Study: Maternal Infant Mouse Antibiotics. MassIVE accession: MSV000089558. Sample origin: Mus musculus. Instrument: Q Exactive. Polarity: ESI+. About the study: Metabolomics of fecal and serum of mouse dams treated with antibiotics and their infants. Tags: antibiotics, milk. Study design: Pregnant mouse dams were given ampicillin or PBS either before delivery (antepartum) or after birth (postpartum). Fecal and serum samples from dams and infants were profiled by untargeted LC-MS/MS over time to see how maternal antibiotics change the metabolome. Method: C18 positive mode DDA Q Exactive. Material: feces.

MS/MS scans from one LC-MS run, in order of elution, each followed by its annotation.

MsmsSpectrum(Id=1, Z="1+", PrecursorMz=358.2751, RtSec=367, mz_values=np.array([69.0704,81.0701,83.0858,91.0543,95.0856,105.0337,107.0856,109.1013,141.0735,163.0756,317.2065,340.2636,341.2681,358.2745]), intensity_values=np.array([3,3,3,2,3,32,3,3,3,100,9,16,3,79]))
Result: Formula only (level 4): C23H35NO2, [M+H]+.
Peak assignments: 105.0337 C7H5O+ | 163.0756 C10H11O2+ loss of C13H25N | 340.2636 C23H34NO+ loss of H2O | 358.2745 C23H36NO2+ (precursor)

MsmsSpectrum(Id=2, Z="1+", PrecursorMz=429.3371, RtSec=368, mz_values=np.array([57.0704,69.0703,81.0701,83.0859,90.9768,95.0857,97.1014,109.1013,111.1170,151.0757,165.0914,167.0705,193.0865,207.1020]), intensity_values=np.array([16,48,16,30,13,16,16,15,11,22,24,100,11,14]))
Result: Composition C28H45O3+; not identified further.
Peak assignments: 57.0704 C4H9+ | 69.0703 C5H9+ | 81.0701 C6H9+ | 83.0859 C6H11+ | 95.0857 C7H11+ | 97.1014 C7H13+ | 109.1013 C8H13+ | 111.1170 C8H15+ | 151.0757 C9H11O2+ | 165.0914 C10H13O2+ | 167.0705 C9H11O3+ | 193.0865 C11H13O3+ | 207.1020 C12H15O3+

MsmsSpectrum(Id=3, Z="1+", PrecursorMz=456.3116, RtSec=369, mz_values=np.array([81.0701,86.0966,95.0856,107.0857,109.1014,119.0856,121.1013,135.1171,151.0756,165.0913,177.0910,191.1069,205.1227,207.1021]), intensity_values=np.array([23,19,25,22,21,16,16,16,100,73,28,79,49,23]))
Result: Precursor ion composition C28H42NO4+; no structure assigned.
Peak assignments: 81.0701 C6H9+ | 86.0966 C5H12N+ | 95.0856 C7H11+ | 107.0857 C8H11+ | 109.1014 C8H13+ | 119.0856 C9H11+ | 121.1013 C9H13+ | 135.1171 C10H15+ | 151.0756 C9H11O2+ | 165.0913 C10H13O2+ | 177.0910 C11H13O2+ | 191.1069 C12H15O2+ | 205.1227 C13H17O2+ | 207.1021 C12H15O3+

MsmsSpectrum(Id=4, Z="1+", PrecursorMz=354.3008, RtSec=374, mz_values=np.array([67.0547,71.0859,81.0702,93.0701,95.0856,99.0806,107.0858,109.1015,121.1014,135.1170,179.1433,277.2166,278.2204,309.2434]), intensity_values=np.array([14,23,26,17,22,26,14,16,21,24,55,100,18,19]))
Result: Composition C21H40NO3+; not identified further.
Peak assignments: 67.0547 C5H7+ | 71.0859 C5H11+ | 81.0702 C6H9+ | 93.0701 C7H9+ | 95.0856 C7H11+ | 99.0806 C6H11O+ | 107.0858 C8H11+ | 109.1015 C8H13+ | 121.1014 C9H13+ | 135.1170 C10H15+ | 179.1433 C12H19O+ loss of C9H21NO2 | 277.2166 C18H29O2+ loss of C3H11NO | 309.2434 C19H33O3+ loss of C2H7N

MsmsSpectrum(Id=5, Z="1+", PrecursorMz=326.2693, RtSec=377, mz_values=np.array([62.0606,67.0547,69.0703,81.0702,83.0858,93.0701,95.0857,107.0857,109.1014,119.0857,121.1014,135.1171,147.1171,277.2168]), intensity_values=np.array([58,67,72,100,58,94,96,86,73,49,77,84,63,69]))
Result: Composition C19H36NO3+; not identified further.
Peak assignments: 62.0606 C2H8NO+ | 67.0547 C5H7+ | 69.0703 C5H9+ | 81.0702 C6H9+ | 83.0858 C6H11+ | 93.0701 C7H9+ | 95.0857 C7H11+ | 107.0857 C8H11+ | 109.1014 C8H13+ | 119.0857 C9H11+ | 121.1014 C9H13+ | 135.1171 C10H15+ loss of C9H21NO3 | 147.1171 C11H15+ loss of C8H21NO3 | 277.2168 C18H29O2+ loss of CH7NO

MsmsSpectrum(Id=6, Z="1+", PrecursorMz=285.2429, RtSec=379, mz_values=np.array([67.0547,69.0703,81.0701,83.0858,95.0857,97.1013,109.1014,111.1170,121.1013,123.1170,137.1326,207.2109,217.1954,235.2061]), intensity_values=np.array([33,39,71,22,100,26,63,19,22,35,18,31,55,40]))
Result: Composition C17H33O3+; not identified further.
Peak assignments: 67.0547 C5H7+ | 69.0703 C5H9+ | 81.0701 C6H9+ | 83.0858 C6H11+ | 95.0857 C7H11+ loss of C10H22O3 | 97.1013 C7H13+ loss of C10H20O3 | 109.1014 C8H13+ loss of C9H20O3 | 111.1170 C8H15+ loss of C9H18O3 | 121.1013 C9H13+ loss of C8H20O3 | 123.1170 C9H15+ loss of C8H18O3 | 137.1326 C10H17+ loss of C7H16O3 | 207.2109 C15H27+ loss of C2H6O3 | 217.1954 C16H25+ loss of CH8O3 | 235.2061 C16H27O+ loss of CH6O2

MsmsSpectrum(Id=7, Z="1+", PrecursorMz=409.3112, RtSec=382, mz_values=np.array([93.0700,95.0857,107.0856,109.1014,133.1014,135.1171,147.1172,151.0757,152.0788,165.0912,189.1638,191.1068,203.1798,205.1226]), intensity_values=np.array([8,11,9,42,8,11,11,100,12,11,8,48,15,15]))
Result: Composition C28H41O2+; not identified further.
Peak assignments: 93.0700 C7H9+ | 95.0857 C7H11+ | 107.0856 C8H11+ | 109.1014 C8H13+ | 133.1014 C10H13+ | 135.1171 C10H15+ | 147.1172 C11H15+ | 151.0757 C9H11O2+ | 165.0912 C10H13O2+ | 189.1638 C14H21+ | 191.1068 C12H15O2+ | 203.1798 C15H23+ | 205.1226 C13H17O2+

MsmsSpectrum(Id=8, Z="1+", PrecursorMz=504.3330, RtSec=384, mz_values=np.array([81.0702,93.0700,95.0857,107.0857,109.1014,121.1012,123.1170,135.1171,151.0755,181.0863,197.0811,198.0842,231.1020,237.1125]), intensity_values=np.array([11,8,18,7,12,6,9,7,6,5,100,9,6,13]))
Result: Composition C29H46NO6+; not identified further.
Peak assignments: 81.0702 C6H9+ | 93.0700 C7H9+ | 95.0857 C7H11+ | 107.0857 C8H11+ | 109.1014 C8H13+ | 121.1012 C9H13+ | 123.1170 C9H15+ | 135.1171 C10H15+ | 151.0755 C9H11O2+ | 181.0863 C10H13O3+ | 197.0811 C10H13O4+ | 231.1020 C14H15O3+ | 237.1125 C13H17O4+

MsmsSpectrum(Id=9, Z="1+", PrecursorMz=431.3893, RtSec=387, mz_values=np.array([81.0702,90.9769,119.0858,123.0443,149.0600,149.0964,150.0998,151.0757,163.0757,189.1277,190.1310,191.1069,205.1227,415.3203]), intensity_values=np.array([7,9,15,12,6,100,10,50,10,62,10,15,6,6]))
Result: Composition C29H51O2+; not identified further.
Peak assignments: 81.0702 C6H9+ | 119.0858 C9H11+ | 123.0443 C7H7O2+ | 149.0600 C9H9O2+ | 149.0964 C10H13O+ | 151.0757 C9H11O2+ | 163.0757 C10H11O2+ | 189.1277 C13H17O+ | 191.1069 C12H15O2+ | 205.1227 C13H17O2+

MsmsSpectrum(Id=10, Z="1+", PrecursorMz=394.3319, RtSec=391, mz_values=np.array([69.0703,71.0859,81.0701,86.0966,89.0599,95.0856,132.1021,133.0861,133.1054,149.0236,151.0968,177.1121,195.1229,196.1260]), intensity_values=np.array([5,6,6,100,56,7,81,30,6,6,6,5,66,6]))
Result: Likely formula C24H43NO3 ([M+H]+, ion C24H44NO3+). Class: Carboxylic acids and derivatives.
Peak assignments: 69.0703 C5H9+ | 71.0859 C5H11+ | 81.0701 C6H9+ | 86.0966 C5H12N+ | 95.0856 C7H11+ | 132.1021 C6H14NO2+

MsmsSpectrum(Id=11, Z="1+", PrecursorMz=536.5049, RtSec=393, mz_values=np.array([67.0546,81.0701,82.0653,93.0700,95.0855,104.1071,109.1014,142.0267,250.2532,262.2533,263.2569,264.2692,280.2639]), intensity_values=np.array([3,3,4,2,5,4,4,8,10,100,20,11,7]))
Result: Likely formula C34H65NO3 ([M+H]+, ion C34H66NO3+).
Peak assignments: 82.0653 C5H8N+ | 95.0855 C7H11+ | 250.2532 C17H32N+ | 262.2533 C18H32N+ | 264.2692 C18H34N+ | 280.2639 C18H34NO+

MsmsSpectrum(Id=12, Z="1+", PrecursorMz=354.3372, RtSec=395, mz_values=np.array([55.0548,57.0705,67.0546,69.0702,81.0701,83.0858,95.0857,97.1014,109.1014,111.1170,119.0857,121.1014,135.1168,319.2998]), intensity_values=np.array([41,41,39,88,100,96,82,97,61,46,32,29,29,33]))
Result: Composition C22H44NO2+; not identified further.
Peak assignments: 55.0548 C4H7+ | 57.0705 C4H9+ | 67.0546 C5H7+ | 69.0702 C5H9+ | 81.0701 C6H9+ | 83.0858 C6H11+ | 95.0857 C7H11+ | 97.1014 C7H13+ | 109.1014 C8H13+ | 111.1170 C8H15+ | 119.0857 C9H11+ | 121.1014 C9H13+ | 135.1168 C10H15+ | 319.2998 C22H39O+ loss of H2O + NH3

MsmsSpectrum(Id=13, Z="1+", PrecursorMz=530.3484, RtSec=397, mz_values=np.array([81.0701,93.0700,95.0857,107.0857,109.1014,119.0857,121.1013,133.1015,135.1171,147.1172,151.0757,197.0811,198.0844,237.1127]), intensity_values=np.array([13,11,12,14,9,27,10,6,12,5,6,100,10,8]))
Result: Tentative composition C31H48NO6+.
Peak assignments: 81.0701 C6H9+ | 93.0700 C7H9+ | 95.0857 C7H11+ | 107.0857 C8H11+ | 109.1014 C8H13+ | 119.0857 C9H11+ | 121.1013 C9H13+ | 133.1015 C10H13+ | 135.1171 C10H15+ | 147.1172 C11H15+ | 151.0757 C9H11O2+ | 197.0811 C10H13O4+ | 237.1127 C13H17O4+

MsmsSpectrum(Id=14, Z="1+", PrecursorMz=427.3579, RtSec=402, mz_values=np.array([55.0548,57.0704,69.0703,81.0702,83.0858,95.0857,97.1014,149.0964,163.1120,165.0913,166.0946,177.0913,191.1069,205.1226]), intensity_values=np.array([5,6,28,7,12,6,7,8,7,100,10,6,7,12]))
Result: Composition C29H47O2+; not identified further. Class: Prenol lipids.
Peak assignments: 55.0548 C4H7+ | 57.0704 C4H9+ | 69.0703 C5H9+ | 81.0702 C6H9+ | 83.0858 C6H11+ | 95.0857 C7H11+ | 97.1014 C7H13+ | 149.0964 C10H13O+ | 163.1120 C11H15O+ | 165.0913 C10H13O2+ | 177.0913 C11H13O2+ | 191.1069 C12H15O2+ | 205.1226 C13H17O2+

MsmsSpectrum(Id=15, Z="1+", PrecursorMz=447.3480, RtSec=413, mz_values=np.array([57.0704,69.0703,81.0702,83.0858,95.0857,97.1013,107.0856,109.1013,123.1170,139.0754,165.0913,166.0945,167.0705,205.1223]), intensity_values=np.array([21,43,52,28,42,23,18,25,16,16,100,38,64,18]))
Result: Composition C28H47O4+; not identified further.
Peak assignments: 57.0704 C4H9+ | 69.0703 C5H9+ | 81.0702 C6H9+ | 83.0858 C6H11+ | 95.0857 C7H11+ | 97.1013 C7H13+ | 107.0856 C8H11+ | 109.1013 C8H13+ | 123.1170 C9H15+ | 139.0754 C8H11O2+ | 165.0913 C10H13O2+ | 167.0705 C9H11O3+ | 205.1223 C13H17O2+

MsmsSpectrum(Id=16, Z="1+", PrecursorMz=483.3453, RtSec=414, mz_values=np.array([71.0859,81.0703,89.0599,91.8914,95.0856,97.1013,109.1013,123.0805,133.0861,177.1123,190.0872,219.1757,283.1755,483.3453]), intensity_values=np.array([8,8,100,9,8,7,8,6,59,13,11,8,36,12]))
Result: Composition C29H48NaO4+; not identified further. This ion alone may not settle the call.
Peak assignments: 71.0859 C5H11+ | 81.0703 C6H9+ | 95.0856 C7H11+ | 97.1013 C7H13+ | 109.1013 C8H13+ | 123.0805 C8H11O+ | 219.1757 C15H23O+ | 483.3453 C29H48NaO4+ (precursor)

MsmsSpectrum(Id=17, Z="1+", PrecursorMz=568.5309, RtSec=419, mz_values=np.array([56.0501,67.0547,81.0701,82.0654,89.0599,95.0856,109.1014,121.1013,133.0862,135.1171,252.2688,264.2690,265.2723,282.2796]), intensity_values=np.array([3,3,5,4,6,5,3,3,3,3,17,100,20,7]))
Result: Likely formula C35H69NO4 ([M+H]+, ion C35H70NO4+).
Possible structures for C35H69NO4 [M+H]+ (probability): CCCCCCCCCCCCCC=CC(O)C(CO)NC(=O)CCCCCCCCCCCCCCCOC (0.18) | not listed (0.82)
Peak assignments: 81.0701 C6H9+ | 95.0856 C7H11+ | 252.2688 C17H34N+ | 264.2690 C18H34N+ | 282.2796 C18H36NO+

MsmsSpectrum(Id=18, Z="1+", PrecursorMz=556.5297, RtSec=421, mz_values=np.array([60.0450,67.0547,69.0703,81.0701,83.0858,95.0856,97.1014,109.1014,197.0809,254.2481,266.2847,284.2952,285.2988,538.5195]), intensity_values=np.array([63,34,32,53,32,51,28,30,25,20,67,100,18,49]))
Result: Likely formula C34H69NO4 ([M+H]+, ion C34H70NO4+). Class: Sphingolipids.
Peak assignments: 60.0450 C2H6NO+ | 67.0547 C5H7+ | 69.0703 C5H9+ | 81.0701 C6H9+ | 83.0858 C6H11+ | 95.0856 C7H11+ | 97.1014 C7H13+ | 109.1014 C8H13+ | 254.2481 C16H32NO+ | 266.2847 C18H36N+ | 284.2952 C18H38NO+ | 538.5195 C34H68NO3+ loss of H2O

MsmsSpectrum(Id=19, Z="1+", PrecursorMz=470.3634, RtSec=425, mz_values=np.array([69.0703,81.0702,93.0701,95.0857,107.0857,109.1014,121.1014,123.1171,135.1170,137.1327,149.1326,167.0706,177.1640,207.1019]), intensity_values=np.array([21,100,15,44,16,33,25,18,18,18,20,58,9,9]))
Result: Composition C30H48NO3+; not identified further. Class: Prenol lipids.
Peak assignments: 69.0703 C5H9+ | 81.0702 C6H9+ | 93.0701 C7H9+ | 95.0857 C7H11+ | 107.0857 C8H11+ | 109.1014 C8H13+ | 121.1014 C9H13+ | 123.1171 C9H15+ | 135.1170 C10H15+ | 137.1327 C10H17+ | 149.1326 C11H17+ | 167.0706 C9H11O3+ | 177.1640 C13H21+ | 207.1019 C12H15O3+

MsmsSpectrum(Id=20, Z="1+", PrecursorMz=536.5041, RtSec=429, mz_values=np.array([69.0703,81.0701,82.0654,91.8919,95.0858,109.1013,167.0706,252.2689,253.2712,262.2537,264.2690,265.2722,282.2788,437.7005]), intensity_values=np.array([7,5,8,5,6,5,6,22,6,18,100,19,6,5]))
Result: ceramide; Cer 18:1;O2/16:1; C34H65NO3; [M+H]+.
Peak assignments: 69.0703 C5H9+ | 81.0701 C6H9+ | 82.0654 C5H8N+ | 95.0858 C7H11+ | 109.1013 C8H13+ | 167.0706 C9H11O3+ | 252.2689 C17H34N+ | 262.2537 C18H32N+ | 264.2690 C18H34N+ | 282.2788 C18H36NO+

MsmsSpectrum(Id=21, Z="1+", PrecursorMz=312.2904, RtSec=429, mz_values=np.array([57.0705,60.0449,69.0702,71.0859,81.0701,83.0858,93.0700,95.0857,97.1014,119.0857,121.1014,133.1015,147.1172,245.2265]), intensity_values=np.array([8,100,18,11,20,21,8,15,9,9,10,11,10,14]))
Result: Composition C19H38NO2+; not identified further.
Peak assignments: 57.0705 C4H9+ | 69.0702 C5H9+ | 71.0859 C5H11+ | 81.0701 C6H9+ | 83.0858 C6H11+ | 93.0700 C7H9+ | 95.0857 C7H11+ | 97.1014 C7H13+ | 119.0857 C9H11+ loss of C10H27NO2 | 121.1014 C9H13+ loss of C10H25NO2 | 133.1015 C10H13+ loss of C9H25NO2 | 147.1172 C11H15+ loss of C8H23NO2 | 245.2265 C18H29+ loss of CH9NO2

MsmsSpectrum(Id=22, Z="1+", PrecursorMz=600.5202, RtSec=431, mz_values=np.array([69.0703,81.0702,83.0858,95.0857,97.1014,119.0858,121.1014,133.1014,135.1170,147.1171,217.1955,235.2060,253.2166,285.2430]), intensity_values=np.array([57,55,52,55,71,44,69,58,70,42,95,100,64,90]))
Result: Likely formula C35H66O6 ([M+NH4]+, ion C35H70NO6+).
Peak assignments: 69.0703 C5H9+ | 81.0702 C6H9+ | 83.0858 C6H11+ | 95.0857 C7H11+ | 97.1014 C7H13+ | 119.0858 C9H11+ | 121.1014 C9H13+ | 133.1014 C10H13+ | 135.1170 C10H15+ | 147.1171 C11H15+ | 217.1955 C16H25+ | 235.2060 C16H27O+ | 253.2166 C16H29O2+ | 285.2430 C17H33O3+

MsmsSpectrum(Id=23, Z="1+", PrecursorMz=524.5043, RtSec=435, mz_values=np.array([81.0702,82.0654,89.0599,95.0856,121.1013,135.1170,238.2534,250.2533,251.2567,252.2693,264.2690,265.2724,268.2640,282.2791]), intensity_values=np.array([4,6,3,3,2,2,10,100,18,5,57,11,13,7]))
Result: [M+H]+ of Cer 33:1;O2, C33H65NO3 (rule-based lipid annotation).
Peak assignments: 82.0654 C5H8N+ | 238.2534 C16H32N+ | 250.2533 C17H32N+ | 252.2693 C17H34N+ | 264.2690 C18H34N+ | 268.2640 C17H34NO+ | 282.2791 C18H36NO+

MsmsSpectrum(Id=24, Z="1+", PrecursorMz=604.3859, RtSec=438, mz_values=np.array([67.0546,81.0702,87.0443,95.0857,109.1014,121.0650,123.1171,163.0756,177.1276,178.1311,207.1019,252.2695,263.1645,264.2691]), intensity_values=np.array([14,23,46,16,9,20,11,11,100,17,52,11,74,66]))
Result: Composition C34H54NO8+; not identified further. Class: Benzene and substituted derivatives.
Peak assignments: 67.0546 C5H7+ | 81.0702 C6H9+ | 87.0443 C4H7O2+ | 95.0857 C7H11+ | 109.1014 C8H13+ | 121.0650 C8H9O+ | 123.1171 C9H15+ | 163.0756 C10H11O2+ | 177.1276 C12H17O+ | 207.1019 C12H15O3+ | 252.2695 C17H34N+ | 263.1645 C16H23O3+ | 264.2691 C18H34N+

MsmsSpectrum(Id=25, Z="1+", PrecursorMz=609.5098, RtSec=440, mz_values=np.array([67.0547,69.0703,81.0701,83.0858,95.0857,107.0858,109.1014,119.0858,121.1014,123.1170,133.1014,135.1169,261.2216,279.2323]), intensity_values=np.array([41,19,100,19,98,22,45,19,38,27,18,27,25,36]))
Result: Tentative composition C37H69O6+.
Peak assignments: 67.0547 C5H7+ | 69.0703 C5H9+ | 81.0701 C6H9+ | 83.0858 C6H11+ | 95.0857 C7H11+ | 107.0858 C8H11+ | 109.1014 C8H13+ | 119.0858 C9H11+ | 121.1014 C9H13+ | 123.1170 C9H15+ | 133.1014 C10H13+ | 135.1169 C10H15+ | 261.2216 C18H29O+ | 279.2323 C18H31O2+

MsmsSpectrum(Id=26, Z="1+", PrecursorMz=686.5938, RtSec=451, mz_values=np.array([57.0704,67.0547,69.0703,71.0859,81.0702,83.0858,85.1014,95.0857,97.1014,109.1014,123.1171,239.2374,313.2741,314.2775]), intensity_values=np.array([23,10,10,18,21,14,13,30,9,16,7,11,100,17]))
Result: Tentative composition C40H80NO7+.
Peak assignments: 57.0704 C4H9+ | 67.0547 C5H7+ | 69.0703 C5H9+ | 71.0859 C5H11+ | 81.0702 C6H9+ | 83.0858 C6H11+ | 85.1014 C6H13+ | 95.0857 C7H11+ | 97.1014 C7H13+ | 109.1014 C8H13+ | 123.1171 C9H15+ | 239.2374 C16H31O+ | 313.2741 C19H37O3+

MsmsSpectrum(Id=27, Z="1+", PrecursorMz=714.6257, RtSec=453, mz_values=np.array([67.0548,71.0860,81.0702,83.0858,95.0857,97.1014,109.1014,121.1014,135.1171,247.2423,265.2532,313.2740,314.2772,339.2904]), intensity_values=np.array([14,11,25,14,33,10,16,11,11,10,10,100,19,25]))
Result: Tentative composition C42H84NO7+.
Peak assignments: 67.0548 C5H7+ | 71.0860 C5H11+ | 81.0702 C6H9+ | 83.0858 C6H11+ | 95.0857 C7H11+ | 97.1014 C7H13+ | 109.1014 C8H13+ | 121.1014 C9H13+ | 135.1171 C10H15+ | 247.2423 C18H31+ | 265.2532 C18H33O+ | 313.2740 C19H37O3+ | 339.2904 C21H39O3+

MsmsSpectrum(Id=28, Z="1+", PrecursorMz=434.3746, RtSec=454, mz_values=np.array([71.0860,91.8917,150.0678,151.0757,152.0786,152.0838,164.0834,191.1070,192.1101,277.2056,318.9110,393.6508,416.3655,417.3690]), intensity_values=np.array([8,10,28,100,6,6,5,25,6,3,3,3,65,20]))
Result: Level 4: C26H47N3O2 | [M+H]+.
Peak assignments: 71.0860 C5H11+ | 150.0678 C9H10O2+• | 151.0757 C9H11O2+ | 191.1070 C12H15O2+ | 416.3655 C26H46N3O+ loss of H2O

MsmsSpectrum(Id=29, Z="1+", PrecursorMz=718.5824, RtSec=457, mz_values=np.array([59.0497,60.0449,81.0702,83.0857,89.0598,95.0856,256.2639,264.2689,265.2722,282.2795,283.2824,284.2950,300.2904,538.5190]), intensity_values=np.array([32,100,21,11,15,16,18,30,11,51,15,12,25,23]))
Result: Likely formula C40H79NO9 ([M+H]+, ion C40H80NO9+).
Peak assignments: 59.0497 C3H7O+ | 60.0449 C2H6NO+ | 81.0702 C6H9+ | 83.0857 C6H11+ | 95.0856 C7H11+ | 256.2639 C16H34NO+ | 264.2689 C18H34N+ | 282.2795 C18H36NO+ | 284.2950 C18H38NO+ | 300.2904 C18H38NO2+ | 538.5190 C34H68NO3+ loss of C6H12O6

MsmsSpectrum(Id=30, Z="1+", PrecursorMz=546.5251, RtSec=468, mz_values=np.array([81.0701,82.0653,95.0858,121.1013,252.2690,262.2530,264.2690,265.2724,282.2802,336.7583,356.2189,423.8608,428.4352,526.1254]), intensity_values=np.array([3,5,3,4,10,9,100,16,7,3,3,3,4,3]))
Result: Cer 18:1;O2/18:1, C36H69NO3, [M+H-H2O]+; ceramide by its class-specific fragments.
Peak assignments: 82.0653 C5H8N+ | 121.1013 C9H13+ | 252.2690 C17H34N+ | 262.2530 C18H32N+ | 264.2690 C18H34N+ | 282.2802 C18H36NO+

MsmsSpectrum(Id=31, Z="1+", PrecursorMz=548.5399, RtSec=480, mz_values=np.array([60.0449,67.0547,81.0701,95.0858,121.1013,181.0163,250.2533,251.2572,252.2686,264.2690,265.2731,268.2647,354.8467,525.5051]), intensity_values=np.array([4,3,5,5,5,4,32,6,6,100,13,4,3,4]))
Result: [M+H-H2O]+ of Cer 36:1;O2, C36H71NO3 (rule-based lipid annotation).
Peak assignments: 81.0701 C6H9+ | 95.0858 C7H11+ | 121.1013 C9H13+ | 250.2533 C17H32N+ | 252.2686 C17H34N+ | 264.2690 C18H34N+

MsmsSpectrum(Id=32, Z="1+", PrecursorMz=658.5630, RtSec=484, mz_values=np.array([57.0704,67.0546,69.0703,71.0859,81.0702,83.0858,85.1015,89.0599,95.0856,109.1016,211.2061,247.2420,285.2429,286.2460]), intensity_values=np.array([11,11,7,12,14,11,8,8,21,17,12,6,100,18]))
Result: Tentative composition C38H76NO7+.
Peak assignments: 57.0704 C4H9+ | 67.0546 C5H7+ | 69.0703 C5H9+ | 71.0859 C5H11+ | 81.0702 C6H9+ | 83.0858 C6H11+ | 85.1015 C6H13+ | 95.0856 C7H11+ | 109.1016 C8H13+ | 211.2061 C14H27O+ | 247.2420 C18H31+ | 285.2429 C17H33O3+

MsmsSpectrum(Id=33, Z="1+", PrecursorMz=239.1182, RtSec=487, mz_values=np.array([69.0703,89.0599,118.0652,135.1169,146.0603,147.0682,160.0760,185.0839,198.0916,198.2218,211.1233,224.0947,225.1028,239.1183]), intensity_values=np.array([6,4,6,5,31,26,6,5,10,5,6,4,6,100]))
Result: Tentative composition C15H15N2O+.
Peak assignments: 69.0703 C5H9+ loss of C10H6N2O | 118.0652 C8H8N+ loss of C7H7NO | 146.0603 C9H8NO+ loss of C6H7N | 147.0682 C9H9NO+• | 160.0760 C10H10NO+ loss of C5H5N | 185.0839 C12H11NO+• | 198.0916 C13H12NO+ loss of C2H3N | 211.1233 C14H15N2+ loss of CO | 224.0947 C14H12N2O+• | 225.1028 C14H13N2O+ loss of CH2 | 239.1183 C15H15N2O+ (precursor)

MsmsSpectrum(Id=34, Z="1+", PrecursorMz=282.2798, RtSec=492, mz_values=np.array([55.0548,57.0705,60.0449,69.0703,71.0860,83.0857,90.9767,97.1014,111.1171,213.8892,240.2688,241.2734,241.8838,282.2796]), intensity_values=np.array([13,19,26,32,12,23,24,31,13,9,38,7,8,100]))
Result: Composition C18H36NO+; not identified further.
Possible structures (probability): CCCCCCC=CCCCCCCCCNC(C)=O as [M+H]+ (in silico) (0.09) | N-[(2S,3R)-3-hydroxyhexadecan-2-yl]acetamide, CCCCCCCCCCCCCC(O)C(C)NC(C)=O as [M+H-H2O]+ (0.03) | not listed (0.88)
Peak assignments: 55.0548 C4H7+ | 57.0705 C4H9+ | 60.0449 C2H6NO+ | 69.0703 C5H9+ | 71.0860 C5H11+ | 83.0857 C6H11+ loss of C12H25NO | 97.1014 C7H13+ loss of C11H23NO | 111.1171 C8H15+ loss of C10H21NO | 240.2688 C16H34N+ loss of C2H2O | 282.2796 C18H36NO+ (precursor)
